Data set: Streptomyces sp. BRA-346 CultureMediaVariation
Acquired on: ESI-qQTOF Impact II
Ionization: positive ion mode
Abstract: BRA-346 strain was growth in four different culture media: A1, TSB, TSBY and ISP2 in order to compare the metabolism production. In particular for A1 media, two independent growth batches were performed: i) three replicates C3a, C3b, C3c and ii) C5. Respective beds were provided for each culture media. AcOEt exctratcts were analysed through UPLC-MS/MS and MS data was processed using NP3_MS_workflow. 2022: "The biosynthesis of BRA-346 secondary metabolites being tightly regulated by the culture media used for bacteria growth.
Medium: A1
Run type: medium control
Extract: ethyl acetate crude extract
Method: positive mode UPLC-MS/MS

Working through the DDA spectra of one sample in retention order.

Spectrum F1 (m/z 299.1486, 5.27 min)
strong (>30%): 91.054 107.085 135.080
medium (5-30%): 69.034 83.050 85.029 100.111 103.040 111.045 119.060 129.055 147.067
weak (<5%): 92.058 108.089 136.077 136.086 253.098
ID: Ion C15H23O6+, likely [M+H]+ of C15H22O6; structure open. (p = 0.94).
Annotated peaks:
m/z 69.034 C4H5O+
m/z 83.050 C5H7O+
m/z 85.029 C4H5O2+
m/z 91.054 C7H7+
m/z 103.040 C4H7O3+ (loss of C11H16O3)
m/z 107.085 C8H11+ (loss of C7H12O6)
m/z 111.045 C6H7O2+ (loss of C9H16O4)
m/z 129.055 C6H9O3+ (loss of C9H14O3)
m/z 135.080 C9H11O+ (loss of C6H12O5)
m/z 147.067 C6H11O4+ (loss of C9H12O2)
Candidates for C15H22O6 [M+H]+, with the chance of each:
Cc1ccc(C2OCC(O)C(C(O)C(O)CO)O2)cc1C, p=17%
Cc1ccc(C2OC(CO)C(O)C(C(O)CO)O2)cc1C, p=8%
Cc1ccc(C2OCC(O)C(C(O)C(O)CO)O2)c(C)c1, p=6%
other, p=69%

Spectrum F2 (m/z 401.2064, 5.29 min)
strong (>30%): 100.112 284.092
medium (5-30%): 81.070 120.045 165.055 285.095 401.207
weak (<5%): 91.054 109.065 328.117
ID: Ion C22H29N2O5+, likely [M+H]+ of C22H28N2O5; structure open. Likely class: Benzene and substituted derivatives. (p = 0.97).
Annotated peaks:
m/z 81.070 C6H9+
m/z 100.112 C6H14N+
m/z 120.045 C7H6NO+
m/z 165.055 C9H9O3+
m/z 284.092 C16H14NO4+ (loss of C6H15NO)
m/z 328.117 C18H18NO5+ (loss of C4H11N)
m/z 401.207 precursor

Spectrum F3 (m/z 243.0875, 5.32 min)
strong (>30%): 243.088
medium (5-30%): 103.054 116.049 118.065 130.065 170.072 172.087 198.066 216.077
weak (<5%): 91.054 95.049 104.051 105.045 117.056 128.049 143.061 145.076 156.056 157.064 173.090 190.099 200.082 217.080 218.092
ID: Level 2: lumichrome | C12H10N4O2 | [M+H]+ | Cc1cc2nc3[nH]c(=O)[nH]c(=O)c3nc2cc1C. (Organoheterocyclic compounds > Pteridines and derivatives).
Annotated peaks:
m/z 91.054 C7H7+ (loss of C5H4N4O2)
m/z 95.049 C6H7O+ (loss of C6H4N4O)
m/z 103.054 C8H7+ (loss of C4H4N4O2)
m/z 116.049 C8H6N+ (loss of C4H5N3O2)
m/z 118.065 C8H8N+ (loss of C4H3N3O2)
m/z 130.065 C9H8N+ (loss of C3H3N3O2)
m/z 143.061 C9H7N2+ (loss of C3H4N2O2)
m/z 145.076 C9H9N2+ (loss of C3H2N2O2)
m/z 170.072 C10H8N3+ (loss of C2H3NO2)
m/z 172.087 C10H10N3+ (loss of C2HNO2)
m/z 198.066 C11H8N3O+ (loss of CH3NO)
m/z 200.082 C11H10N3O+ (loss of HNCO)
m/z 216.077 C11H10N3O2+ (loss of HCN)
m/z 243.088 precursor

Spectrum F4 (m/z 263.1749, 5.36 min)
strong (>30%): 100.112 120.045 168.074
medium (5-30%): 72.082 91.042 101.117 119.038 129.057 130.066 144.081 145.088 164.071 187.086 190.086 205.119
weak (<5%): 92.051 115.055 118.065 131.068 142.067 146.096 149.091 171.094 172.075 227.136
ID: The ion is C15H23N2O2+. (p = 0.95).
Annotated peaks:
m/z 72.082 C4H10N+ (loss of C11H13NO2)
m/z 100.112 C6H14N+ (loss of C9H9NO2)
m/z 120.045 C7H6NO+ (loss of C8H17NO)
m/z 130.066 C9H8N+ (loss of C6H15NO2)
m/z 144.081 C10H10N+ (loss of C5H13NO2)
m/z 145.088 C10H11N+•
m/z 164.071 C9H10NO2+ (loss of C6H13N)
m/z 190.086 C11H12NO2+ (loss of C4H11N)

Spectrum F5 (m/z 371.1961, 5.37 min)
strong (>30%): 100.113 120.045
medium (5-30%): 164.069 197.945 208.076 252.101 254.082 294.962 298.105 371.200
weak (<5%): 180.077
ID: Ion C21H27N2O4+, likely [M+H]+ of C21H26N2O4; structure open. Likely class: Benzene and substituted derivatives. (p = 0.96).
Annotated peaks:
m/z 100.113 C6H14N+
m/z 120.045 C7H6NO+
m/z 208.076 C14H10NO+ (loss of C7H17NO3)
m/z 254.082 C15H12NO3+ (loss of C6H15NO)
m/z 371.200 precursor
Candidates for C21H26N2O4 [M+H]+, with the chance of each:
CCN(CC)CCOC(=O)c1ccc(NC(=O)C(O)c2ccccc2)cc1 (in silico), p=18%
other, p=82%

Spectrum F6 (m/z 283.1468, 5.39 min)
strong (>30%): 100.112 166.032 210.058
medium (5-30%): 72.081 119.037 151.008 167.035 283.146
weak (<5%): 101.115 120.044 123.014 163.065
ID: Ion C14H23N2O2S+, likely [M+H]+ of C14H22N2O2S; structure open. Likely class: Benzene and substituted derivatives. (p = 1.00).
Annotated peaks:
m/z 72.081 C4H10N+
m/z 100.112 C6H14N+ (loss of C8H9NO2S)
m/z 119.037 C7H5NO+•
m/z 151.008 C7H5NOS+•
m/z 166.032 C8H8NOS+ (loss of C6H15NO)
m/z 210.058 C10H12NO2S+ (loss of C4H11N)
m/z 283.146 precursor
Candidates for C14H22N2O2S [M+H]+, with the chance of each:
CCN(CC)CCOC(=O)c1ccc(NSC)cc1 (in silico), p=21%
2-(diethylamino)ethyl 4-amino-3-methylsulfanylbenzoate, CCN(CC)CCOC(=O)c1ccc(N)c(SC)c1, p=4%
other, p=75%

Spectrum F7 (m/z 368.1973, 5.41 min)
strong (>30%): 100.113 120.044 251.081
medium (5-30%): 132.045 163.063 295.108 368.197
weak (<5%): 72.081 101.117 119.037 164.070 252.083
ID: The ion is C21H26N3O3+. Likely class: Benzene and substituted derivatives. (p = 0.96).
Annotated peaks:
m/z 72.081 C4H10N+
m/z 100.113 C6H14N+
m/z 120.044 C7H6NO+
m/z 132.045 C8H6NO+
m/z 251.081 C15H11N2O2+ (loss of C6H15NO)
m/z 295.108 C17H15N2O3+ (loss of C4H11N)
m/z 368.197 precursor

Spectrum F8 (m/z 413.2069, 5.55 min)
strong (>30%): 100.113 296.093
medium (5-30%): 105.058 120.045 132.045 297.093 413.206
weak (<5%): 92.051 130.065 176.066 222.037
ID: Ion C23H29N2O5+, likely [M+H]+ of C23H28N2O5; structure open. (p = 0.96).
Annotated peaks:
m/z 100.113 C6H14N+
m/z 105.058 C7H7N+•
m/z 120.045 C7H6NO+
m/z 130.065 C9H8N+
m/z 132.045 C8H6NO+
m/z 296.093 C17H14NO4+ (loss of C6H15NO)
m/z 413.206 precursor
Candidates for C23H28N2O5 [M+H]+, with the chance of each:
CCN(CC)CCOC(=O)c1ccc(NCCC(=O)c2ccc3c(c2)OCO3)cc1, p=49%
other, p=51%
